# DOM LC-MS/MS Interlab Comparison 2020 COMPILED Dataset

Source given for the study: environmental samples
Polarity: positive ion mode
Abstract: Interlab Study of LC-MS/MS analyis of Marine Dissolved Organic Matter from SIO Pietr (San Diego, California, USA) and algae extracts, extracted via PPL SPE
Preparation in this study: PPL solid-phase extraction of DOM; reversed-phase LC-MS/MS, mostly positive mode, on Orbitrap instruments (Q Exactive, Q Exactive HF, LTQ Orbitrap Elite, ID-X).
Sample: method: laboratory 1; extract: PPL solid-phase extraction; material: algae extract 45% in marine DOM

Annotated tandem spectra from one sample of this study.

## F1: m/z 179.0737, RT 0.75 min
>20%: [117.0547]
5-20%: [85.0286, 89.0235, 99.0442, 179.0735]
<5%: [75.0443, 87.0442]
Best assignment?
[M]+ of C7H15O3S: (4-carboxy-3-hydroxybutyl)-dimethylsulfanium, C[S+](C)CCC(O)CC(=O)O, or an isomer much like it.
Peak formulas, by exact mass: m/z 179.0735 precursor; m/z 117.0547 C5H9O3+ (C2H6S lost); m/z 99.0442 C5H7O2+ (C2H8OS lost); m/z 89.0235 C3H5O3+ (C4H10S lost); m/z 85.0286 C4H5O2+ (C3H10OS lost); m/z 75.0443 C3H7O2+

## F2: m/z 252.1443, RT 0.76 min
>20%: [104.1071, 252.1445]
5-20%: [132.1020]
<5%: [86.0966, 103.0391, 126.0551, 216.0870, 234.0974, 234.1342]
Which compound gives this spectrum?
Ion formula probably C10H22NO6+.
Peak formulas, by exact mass: m/z 252.1445 precursor; m/z 132.1020 C6H14NO2+; m/z 104.1071 C5H14NO+

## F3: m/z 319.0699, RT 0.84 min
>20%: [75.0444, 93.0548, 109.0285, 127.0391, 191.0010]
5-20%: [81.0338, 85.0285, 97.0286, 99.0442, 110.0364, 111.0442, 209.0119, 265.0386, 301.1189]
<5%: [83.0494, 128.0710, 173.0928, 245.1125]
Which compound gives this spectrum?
Ion C9H19O10S+, likely [M+H]+ of C9H18O10S; structure open.
Ranked candidates for C9H18O10S [M+H]+: 0.48 O=S(=O)(O)CC1OC(OCC(O)CO)C(O)C(O)C1O; 0.12 O=S(=O)(O)CC1OC(OC(CO)CO)C(O)C(O)C1O; 0.40 none of these
Peak formulas, by exact mass: m/z 265.0386 C9H13O7S+ (3 H2O lost); m/z 209.0119 C6H9O6S+; m/z 191.0010 C6H7O5S+; m/z 127.0391 C6H7O3+; m/z 111.0442 C6H7O2+; m/z 110.0364 C6H6O2+•; m/z 109.0285 C6H5O2+; m/z 99.0442 C5H7O2+; m/z 97.0286 C5H5O2+; m/z 93.0548 C3H9O3+; m/z 85.0285 C4H5O2+; m/z 83.0494 C5H7O+; m/z 81.0338 C5H5O+; m/z 75.0444 C3H7O2+

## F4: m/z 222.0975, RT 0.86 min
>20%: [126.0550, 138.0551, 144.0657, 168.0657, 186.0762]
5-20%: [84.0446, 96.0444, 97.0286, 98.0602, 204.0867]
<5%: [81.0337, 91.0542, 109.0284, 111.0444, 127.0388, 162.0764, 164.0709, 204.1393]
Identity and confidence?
N-acetylglucosamine, C8H15NO6, [M+H]+, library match (level 2). SMILES CC(O)=NC1C(O)OC(CO)C(O)C1O The spectrum does not separate it from N-Acetyl-D-Mannosamine (CC(=O)NC(C=O)C(O)C(O)C(O)CO).
Peak formulas, by exact mass: m/z 204.0867 C8H14NO5+ (H2O lost); m/z 186.0762 C8H12NO4+ (2 H2O lost); m/z 168.0657 C8H10NO3+ (3 H2O lost); m/z 144.0657 C6H10NO3+ (C2H6O3 lost); m/z 138.0551 C7H8NO2+ (CH8O4 lost); m/z 127.0388 C6H7O3+ (C2H9NO3 lost); m/z 126.0550 C6H8NO2+ (C2H8O4 lost); m/z 109.0284 C6H5O2+; m/z 98.0602 C5H8NO+; m/z 97.0286 C5H5O2+; m/z 96.0444 C5H6NO+; m/z 84.0446 C4H6NO+; m/z 81.0337 C5H5O+

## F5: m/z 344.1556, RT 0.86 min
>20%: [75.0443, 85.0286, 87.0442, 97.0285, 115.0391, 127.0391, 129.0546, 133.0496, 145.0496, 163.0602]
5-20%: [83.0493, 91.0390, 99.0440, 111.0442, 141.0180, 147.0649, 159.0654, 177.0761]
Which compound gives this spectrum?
Ion C12H26NO10+, likely [M+NH4]+ of C12H22O10; structure open.
Peak formulas, by exact mass: m/z 177.0761 C7H13O5+; m/z 163.0602 C6H11O5+; m/z 159.0654 C7H11O4+; m/z 147.0649 C6H11O4+; m/z 145.0496 C6H9O4+; m/z 141.0180 C6H5O4+; m/z 133.0496 C5H9O4+; m/z 129.0546 C6H9O3+; m/z 127.0391 C6H7O3+; m/z 115.0391 C5H7O3+; m/z 111.0442 C6H7O2+; m/z 99.0440 C5H7O2+; m/z 97.0285 C5H5O2+; m/z 91.0390 C3H7O3+; m/z 87.0442 C4H7O2+; m/z 85.0286 C4H5O2+; m/z 83.0493 C5H7O+; m/z 75.0443 C3H7O2+

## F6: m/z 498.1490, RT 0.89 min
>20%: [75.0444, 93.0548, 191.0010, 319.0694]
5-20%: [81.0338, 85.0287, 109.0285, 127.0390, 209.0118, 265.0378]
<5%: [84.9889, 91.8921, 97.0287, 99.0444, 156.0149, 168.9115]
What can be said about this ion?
Ion C15H32NO15S+, likely [M+NH4]+ of C15H28O15S; structure open.
Peak formulas, by exact mass: m/z 319.0694 C9H19O10S+; m/z 265.0378 C9H13O7S+; m/z 209.0118 C6H9O6S+; m/z 191.0010 C6H7O5S+; m/z 127.0390 C6H7O3+; m/z 109.0285 C6H5O2+; m/z 93.0548 C3H9O3+; m/z 85.0287 C4H5O2+; m/z 81.0338 C5H5O+; m/z 75.0444 C3H7O2+

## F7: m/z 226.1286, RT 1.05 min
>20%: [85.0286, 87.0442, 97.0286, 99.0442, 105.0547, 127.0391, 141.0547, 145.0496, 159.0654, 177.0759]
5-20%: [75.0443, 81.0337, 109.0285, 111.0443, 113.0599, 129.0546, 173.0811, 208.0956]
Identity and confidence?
Ion C8H20NO6+, likely [M+NH4]+ of C8H16O6; structure open.
Peak formulas, by exact mass: m/z 177.0759 C7H13O5+ (CH7NO lost); m/z 173.0811 C8H13O4+ (2 H2O + NH3 lost); m/z 159.0654 C7H11O4+ (CH9NO2 lost); m/z 145.0496 C6H9O4+ (C2H11NO2 lost); m/z 141.0547 C7H9O3+ (CH11NO3 lost); m/z 129.0546 C6H9O3+ (C2H11NO3 lost); m/z 127.0391 C6H7O3+ (C2H13NO3 lost); m/z 113.0599 C6H9O2+; m/z 111.0443 C6H7O2+; m/z 109.0285 C6H5O2+; m/z 105.0547 C4H9O3+; m/z 99.0442 C5H7O2+; m/z 97.0286 C5H5O2+; m/z 87.0442 C4H7O2+; m/z 85.0286 C4H5O2+; m/z 81.0337 C5H5O+; m/z 75.0443 C3H7O2+

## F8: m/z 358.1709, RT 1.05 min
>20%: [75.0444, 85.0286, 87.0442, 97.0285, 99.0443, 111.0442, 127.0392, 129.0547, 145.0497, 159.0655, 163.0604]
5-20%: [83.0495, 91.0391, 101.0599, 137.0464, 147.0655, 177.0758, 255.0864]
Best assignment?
Ion C13H28NO10+, likely [M+NH4]+ of C13H24O10; structure open. Likely class: Organooxygen compounds.
Peak formulas, by exact mass: m/z 255.0864 C12H15O6+; m/z 177.0758 C7H13O5+; m/z 163.0604 C6H11O5+; m/z 159.0655 C7H11O4+; m/z 147.0655 C6H11O4+; m/z 145.0497 C6H9O4+; m/z 129.0547 C6H9O3+; m/z 127.0392 C6H7O3+; m/z 111.0442 C6H7O2+; m/z 101.0599 C5H9O2+; m/z 99.0443 C5H7O2+; m/z 97.0285 C5H5O2+; m/z 91.0391 C3H7O3+; m/z 87.0442 C4H7O2+; m/z 85.0286 C4H5O2+; m/z 83.0495 C5H7O+; m/z 75.0444 C3H7O2+

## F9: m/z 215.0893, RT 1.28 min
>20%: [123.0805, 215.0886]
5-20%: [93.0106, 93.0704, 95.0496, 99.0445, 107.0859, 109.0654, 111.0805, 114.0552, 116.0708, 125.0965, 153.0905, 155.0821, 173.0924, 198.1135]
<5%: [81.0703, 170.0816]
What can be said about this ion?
Ion C8H16NaO5+, likely [M+Na]+ of C8H16O5; structure open. Likely class: Organooxygen compounds. Another ion of the same compound would help confirm this.
Peak formulas, by exact mass: m/z 215.0886 precursor; m/z 123.0805 C8H11O+ (H5NaO4 lost); m/z 111.0805 C7H11O+; m/z 109.0654 C7H9O+; m/z 107.0859 C8H11+; m/z 99.0445 C5H7O2+; m/z 95.0496 C6H7O+; m/z 93.0704 C7H9+; m/z 81.0703 C6H9+

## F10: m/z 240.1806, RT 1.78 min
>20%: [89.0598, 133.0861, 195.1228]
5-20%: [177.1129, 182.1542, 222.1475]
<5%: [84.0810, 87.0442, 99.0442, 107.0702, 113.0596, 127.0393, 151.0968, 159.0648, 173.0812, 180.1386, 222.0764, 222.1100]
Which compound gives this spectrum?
Ion C10H26NO5+, likely [M+NH4]+ of C10H22O5; structure open.
Ranked candidates for C10H22O5 [M+NH4]+: 0.43 3,6,9,12-Tetraoxatetradecan-1-ol, CCOCCOCCOCCOCCO; 0.57 none of these
Peak formulas, by exact mass: m/z 195.1228 C8H19O5+ (C2H7N lost); m/z 177.1129 C8H17O4+ (C2H9NO lost); m/z 151.0968 C6H15O4+ (C4H11NO lost); m/z 89.0598 C4H9O2+

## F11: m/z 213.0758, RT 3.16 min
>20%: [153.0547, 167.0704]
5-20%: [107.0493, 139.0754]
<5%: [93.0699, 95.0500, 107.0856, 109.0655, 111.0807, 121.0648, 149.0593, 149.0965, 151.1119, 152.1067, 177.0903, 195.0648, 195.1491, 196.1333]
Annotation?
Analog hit: Papyracillic acid A | C=C1C(C)C(C)(O)OC12OC(=O)C=C2OC | [M+H]+ | delta -14.0157 | -CH2. That gives C10H12O5 ([M+H]+). The link is tentative.
Peak formulas, by exact mass: m/z 195.0648 C10H11O4+ (H2O lost); m/z 167.0704 C9H11O3+ (CH2O2 lost); m/z 153.0547 C8H9O3+ (C2H4O2 lost); m/z 149.0593 C9H9O2+ (CH2O2 + H2O lost); m/z 139.0754 C8H11O2+ (C2H2O3 lost); m/z 121.0648 C8H9O+ (C2H4O4 lost); m/z 111.0807 C7H11O+; m/z 109.0655 C7H9O+; m/z 107.0493 C7H7O+; m/z 95.0500 C6H7O+; m/z 93.0699 C7H9+

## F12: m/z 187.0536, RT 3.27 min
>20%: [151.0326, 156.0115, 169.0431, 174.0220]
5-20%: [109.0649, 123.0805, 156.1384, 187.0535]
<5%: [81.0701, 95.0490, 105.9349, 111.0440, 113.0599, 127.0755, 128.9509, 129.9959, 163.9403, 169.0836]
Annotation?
Ion C7H11N2O2S+, likely [M+H]+ of C7H10N2O2S; structure open. Likely class: Azoles.
Ranked candidates for C7H10N2O2S [M+H]+: 0.47 2-(1-hydroxyethyl)-N-methyl-1,3-thiazole-4-carboxamide, CNC(=O)c1csc(C(C)O)n1; 0.53 none of these
Peak formulas, by exact mass: m/z 187.0535 precursor; m/z 169.0431 C7H9N2OS+ (H2O lost); m/z 156.0115 C6H6NO2S+ (CH5N lost); m/z 151.0326 C7H7N2S+ (2 H2O lost); m/z 129.9959 C4H4NO2S+ (C3H7N lost); m/z 109.0649 C7H9O+ (H2N2OS lost)
